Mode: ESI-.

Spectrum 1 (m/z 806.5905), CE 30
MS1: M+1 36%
283.264;999 [C18H35O2-] 241.217;733 [C15H29O2-] 269.249;499 [C17H33O2-] 732.554;494 [C40H79NO8P- loss of C3H6O2] 255.233;337 [C16H31O2-]
284.270;58 733.558;48 480.306;47 466.296;41 281.250;40
168.044;36 224.070;30 254.776;27 380.206;26
phosphatidylcholine; PC 33:0; C41H82NO8P; [M+CH3COO]-. tR 14.0 min.

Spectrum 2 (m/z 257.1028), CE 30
257.106;999 153.092;939 [C9H13O2- loss of C3H4O4] 87.009;744 [C3H3O3- loss of C9H14O3]
The ion is C12H17O6-. tR 14.0 min.

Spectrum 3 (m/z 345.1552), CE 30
59.014;999 [C2H3O2-] 113.061;223 [C6H9O2-] 87.009;175 [C3H3O3-] 99.046;137 [C5H7O2-] 195.148;124
184.970;122
The ion is C16H25O8-. tR 14.0 min.

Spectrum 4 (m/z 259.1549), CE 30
87.008;999 [C3H3O3- loss of C10H20O2] 59.014;583 [C2H3O2-] 259.156;554 [C13H23O5- precursor] 143.072;211 [C7H11O3- loss of C6H12O2]
The ion is C13H23O5-. tR 14.0 min.

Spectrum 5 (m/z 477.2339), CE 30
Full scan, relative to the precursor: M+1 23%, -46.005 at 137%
59.014;999 [C2H3O2-] 97.065;238 [C6H9O-] 57.034;209 [C3H5O-] 156.928;189 227.765;186
The ion is C22H37O11-. tR 14.0 min.

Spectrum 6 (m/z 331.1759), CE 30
59.014;999 [C2H3O2-] 271.120;189 331.178;112 [C16H27O7- precursor] 276.809;89
The ion is C16H27O7-. tR 14.0 min.

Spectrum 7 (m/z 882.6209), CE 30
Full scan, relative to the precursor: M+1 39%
305.249;999 [C20H33O2-] 295.263;435 [C19H35O2-] 808.583;201 277.217;120 [C18H29O2-] 281.246;107
379.168;102 [C20H28O5P-] 151.966;92 163.913;89 599.431;87 269.249;84 [C17H33O2-]
279.235;80
[M+CH3COO]- of PC 19:1_20:3, C47H86NO8P (rule-based lipid annotation). tR 14.0 min.

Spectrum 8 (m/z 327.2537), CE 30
327.255;999 [C19H35O4- precursor] 59.014;361 [C2H3O2-] 87.009;172 [C3H3O3-] 139.077;166 [C8H11O2- loss of C11H24O2]
The ion is C19H35O4-. tR 14.0 min.

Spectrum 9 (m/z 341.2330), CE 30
341.233;999 [C19H33O5- precursor] 59.014;805 [C2H3O2-] 73.030;478 [C3H5O2-] 149.858;409 56.954;393
The ion is C19H33O5-. tR 14.0 min.

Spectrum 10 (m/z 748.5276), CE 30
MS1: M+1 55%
301.217;999 [C20H29O2-] 464.315;246 [C23H47NO6P-] 257.228;209 [C19H29-] 748.529;118 [C43H75NO7P- precursor] 446.305;80 [C23H45NO5P-]
302.223;51 140.012;47 [C2H7NO4P-] 203.180;29 465.320;28 196.038;27
301.262;26 301.172;21 78.959;21
Likely formula C43H76NO7P ([M-H]-, ion C43H75NO7P-). Likely class: Glycerophospholipids. tR 14.0 min.

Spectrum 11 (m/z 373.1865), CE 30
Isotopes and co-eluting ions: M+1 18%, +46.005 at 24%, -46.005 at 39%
59.014;999 [C2H3O2-] 87.009;315 [C3H3O3-] 113.061;273 [C6H9O2-] 301.900;180 250.800;169
282.811;149
The ion is C18H29O8-. tR 14.0 min.

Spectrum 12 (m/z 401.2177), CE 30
59.014;999 [C2H3O2-] 188.219;182 209.990;164 249.775;158
The ion is C20H33O8-. tR 14.0 min.

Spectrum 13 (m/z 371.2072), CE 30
59.014;999 [C2H3O2-] 371.208;340 [C19H31O7- precursor] 87.009;288 [C3H3O3-] 54.904;237 62.953;233
247.745;222
The ion is C19H31O7-. tR 14.0 min.

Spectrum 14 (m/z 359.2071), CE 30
59.014;999 [C2H3O2-] 87.009;186 [C3H3O3-] 73.030;111 [C3H5O2-] 184.954;105 97.066;105 [C6H9O-]
168.789;103 179.224;98 278.270;97
The ion is C18H31O7-. tR 14.0 min.

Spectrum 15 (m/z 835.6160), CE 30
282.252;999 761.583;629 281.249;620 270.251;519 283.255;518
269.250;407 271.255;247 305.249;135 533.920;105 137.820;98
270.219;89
No confident match or formula. tR 14.0 min.

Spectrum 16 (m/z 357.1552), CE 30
59.014;999 [C2H3O2-] 87.009;306 [C3H3O3-] 143.072;301 [C7H11O3-] 248.062;189 260.057;170
159.074;156
The ion is C17H25O8-. tR 14.0 min.

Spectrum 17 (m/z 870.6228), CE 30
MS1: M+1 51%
279.233;999 [C18H31O2-] 307.265;491 [C20H35O2-] 309.280;457 [C20H37O2-] 796.582;430 281.250;422
293.248;162 [C19H33O2-] 91.996;137
Level 3: PC 18:2_20:1 | C46H86NO8P | [M+CH3COO]-. tR 14.0 min.

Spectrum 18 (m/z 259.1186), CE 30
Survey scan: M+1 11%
259.119;999 [C12H19O6- precursor] 87.008;876 [C3H3O3- loss of C9H16O3] 59.014;558 [C2H3O2-] 99.045;285 [C5H7O2- loss of C7H12O4] 73.030;238 [C3H5O2- loss of C9H14O4]
243.103;224 190.961;196 143.072;184 [C7H11O3- loss of C5H8O3] 100.060;163 70.958;154
The ion is C12H19O6-. tR 14.0 min.

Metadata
Organism: Caenorhabditis elegans
MS platform: Thermo Orbitrap ID-X Tribrid
Run details: time: day 1 adult; medium: NGM plates with OP50, 51 mM NaCl; method: negative mode lipidomics, C18; material: whole worms (day 1 adults); genotype: wild type; sample source: C.Elegans tissue
Data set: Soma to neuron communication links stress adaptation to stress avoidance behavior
